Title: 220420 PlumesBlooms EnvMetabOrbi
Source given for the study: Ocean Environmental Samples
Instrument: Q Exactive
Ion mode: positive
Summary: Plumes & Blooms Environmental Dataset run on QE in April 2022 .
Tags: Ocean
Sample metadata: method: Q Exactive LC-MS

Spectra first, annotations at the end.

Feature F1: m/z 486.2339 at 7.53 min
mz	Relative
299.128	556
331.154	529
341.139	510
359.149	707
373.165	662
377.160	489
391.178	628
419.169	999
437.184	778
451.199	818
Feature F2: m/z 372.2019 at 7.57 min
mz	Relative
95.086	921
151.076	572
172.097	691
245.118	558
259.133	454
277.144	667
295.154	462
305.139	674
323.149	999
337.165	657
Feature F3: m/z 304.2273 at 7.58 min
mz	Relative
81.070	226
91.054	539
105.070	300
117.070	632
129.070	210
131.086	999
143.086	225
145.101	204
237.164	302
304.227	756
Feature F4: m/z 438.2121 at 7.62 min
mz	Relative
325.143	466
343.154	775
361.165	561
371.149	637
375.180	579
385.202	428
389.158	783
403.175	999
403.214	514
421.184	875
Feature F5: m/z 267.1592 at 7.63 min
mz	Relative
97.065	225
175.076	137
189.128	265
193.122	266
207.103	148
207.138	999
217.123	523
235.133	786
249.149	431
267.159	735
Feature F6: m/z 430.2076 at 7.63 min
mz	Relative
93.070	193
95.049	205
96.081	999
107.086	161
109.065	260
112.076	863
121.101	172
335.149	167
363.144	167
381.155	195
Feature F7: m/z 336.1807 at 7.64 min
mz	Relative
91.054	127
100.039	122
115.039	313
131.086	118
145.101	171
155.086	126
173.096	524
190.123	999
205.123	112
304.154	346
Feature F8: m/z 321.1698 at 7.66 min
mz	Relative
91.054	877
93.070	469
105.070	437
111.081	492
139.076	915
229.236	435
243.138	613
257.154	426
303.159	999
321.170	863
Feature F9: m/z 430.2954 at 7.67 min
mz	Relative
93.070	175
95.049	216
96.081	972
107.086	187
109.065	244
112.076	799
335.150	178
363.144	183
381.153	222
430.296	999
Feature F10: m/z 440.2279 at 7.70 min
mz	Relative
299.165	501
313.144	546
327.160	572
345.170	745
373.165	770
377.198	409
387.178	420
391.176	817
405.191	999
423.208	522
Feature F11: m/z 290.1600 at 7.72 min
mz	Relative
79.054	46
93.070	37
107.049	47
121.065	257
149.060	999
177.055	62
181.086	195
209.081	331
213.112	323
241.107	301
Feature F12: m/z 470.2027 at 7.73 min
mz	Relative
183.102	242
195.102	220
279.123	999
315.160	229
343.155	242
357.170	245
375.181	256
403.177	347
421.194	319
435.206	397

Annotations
F1 (486.2339): Likely formula C23H32O10 ([M+NH4]+, ion C23H36NO10+).
Annotated peaks: 341.139 C20H21O5+; 359.149 C20H23O6+; 373.165 C21H25O6+; 377.160 C20H25O7+; 419.169 C22H27O8+ (CH9NO2 lost)
F2 (372.2019): Ion formula C18H30NO7+; adduct and structure open. Class: Prenol lipids.
Annotated peaks: 95.086 C7H11+; 151.076 C9H11O2+; 172.097 C8H14NO3+; 245.118 C15H17O3+; 259.133 C16H19O3+; 277.144 C16H21O4+ (C2H9NO3 lost); 295.154 C16H23O5+ (C2H7NO2 lost); 305.139 C17H21O5+ (CH9NO2 lost); 323.149 C17H23O6+ (CH7NO lost); 337.165 C18H25O6+ (H2O + NH3 lost)
F3 (304.2273): Ion formula C19H30NO2+; adduct and structure open.
Annotated peaks: 81.070 C6H9+; 91.054 C7H7+; 105.070 C8H9+; 117.070 C9H9+; 129.070 C10H9+; 131.086 C10H11+; 143.086 C11H11+; 145.101 C11H13+; 237.164 C18H21+ (CH9NO2 lost); 304.227 precursor
F4 (438.2121): Likely formula C22H28O8 ([M+NH4]+, ion C22H32NO8+).
Annotated peaks: 325.143 C20H21O4+; 343.154 C20H23O5+ (C2H9NO3 lost); 361.165 C20H25O6+ (C2H7NO2 lost); 371.149 C21H23O6+ (CH9NO2 lost); 375.180 C21H27O6+ (CH5NO2 lost); 403.175 C22H27O7+ (H2O + NH3 lost)
F5 (267.1592): Ion formula C15H23O4+; adduct and structure open.
Annotated peaks: 97.065 C6H9O+; 189.128 C13H17O+ (C2H6O3 lost); 193.122 C12H17O2+ (C3H6O2 lost); 207.138 C13H19O2+ (C2H4O2 lost); 217.123 C14H17O2+ (CH6O2 lost); 235.133 C14H19O3+ (CH4O lost); 249.149 C15H21O3+ (H2O lost); 267.159 precursor
F6 (430.2076): Ion formula C20H32NO9+; adduct and structure open. This ion alone may not settle the call.
Annotated peaks: 93.070 C7H9+; 95.049 C6H7O+; 96.081 C6H10N+; 107.086 C8H11+; 109.065 C7H9O+; 112.076 C6H10NO+; 121.101 C9H13+; 335.149 C18H23O6+ (C2H9NO3 lost); 363.144 C19H23O7+ (CH9NO2 lost); 381.155 C19H25O8+ (CH7NO lost)
F7 (336.1807): Ion formula C18H26NO5+; adduct and structure open.
Annotated peaks: 91.054 C7H7+; 100.039 C4H6NO2+; 115.039 C5H7O3+; 131.086 C10H11+; 145.101 C11H13+; 155.086 C12H11+; 173.096 C12H13O+; 190.123 C12H16NO+; 205.123 C13H17O2+; 304.154 C17H22NO4+ (CH4O lost)
F8 (321.1698): Ion formula C18H25O5+; adduct and structure open.
Annotated peaks: 91.054 C7H7+; 93.070 C7H9+; 105.070 C8H9+; 111.081 C7H11O+; 139.076 C8H11O2+; 243.138 C16H19O2+ (C2H6O3 lost); 257.154 C17H21O2+ (CH2O2 + H2O lost); 303.159 C18H23O4+ (H2O lost); 321.170 precursor
F9 (430.2954): Ion formula C26H40NO4+; adduct and structure open.
Annotated peaks: 93.070 C7H9+; 95.049 C6H7O+; 96.081 C6H10N+; 107.086 C8H11+; 109.065 C7H9O+; 112.076 C6H10NO+; 430.296 precursor
F10 (440.2279): Likely formula C22H30O8 ([M+NH4]+, ion C22H34NO8+).
Annotated peaks: 299.165 C19H23O3+; 313.144 C19H21O4+; 327.160 C20H23O4+; 345.170 C20H25O5+ (C2H9NO3 lost); 373.165 C21H25O6+ (CH9NO2 lost); 391.176 C21H27O7+ (CH7NO lost); 405.191 C22H29O7+ (H2O + NH3 lost)
F11 (290.1600): Likely formula C13H20O6 ([M+NH4]+, ion C13H24NO6+).
Annotated peaks: 79.054 C6H7+; 107.049 C7H7O+; 121.065 C8H9O+; 149.060 C9H9O2+; 177.055 C10H9O3+; 181.086 C10H13O3+; 209.081 C11H13O4+ (C2H11NO2 lost); 213.112 C11H17O4+ (C2H7NO2 lost); 241.107 C12H17O5+ (CH7NO lost)
Candidates for C13H20O6 [M+NH4]+, with the chance of each: trimethyl hept-4-ene-1,1,7-tricarboxylate, COC(=O)CCC=CCCC(C(=O)OC)C(=O)OC (11%); C=C(C(=O)OC)C(CCCCC(=O)OC)C(=O)OC (in silico) (3%); none of these (86%)
F12 (470.2027): Ion formula C22H32NO10+; adduct and structure open.
Annotated peaks: 183.102 C10H15O3+; 195.102 C11H15O3+; 279.123 C15H19O5+; 315.160 C19H23O4+; 343.155 C20H23O5+; 357.170 C21H25O5+; 375.181 C21H27O6+ (CH5NO4 lost)
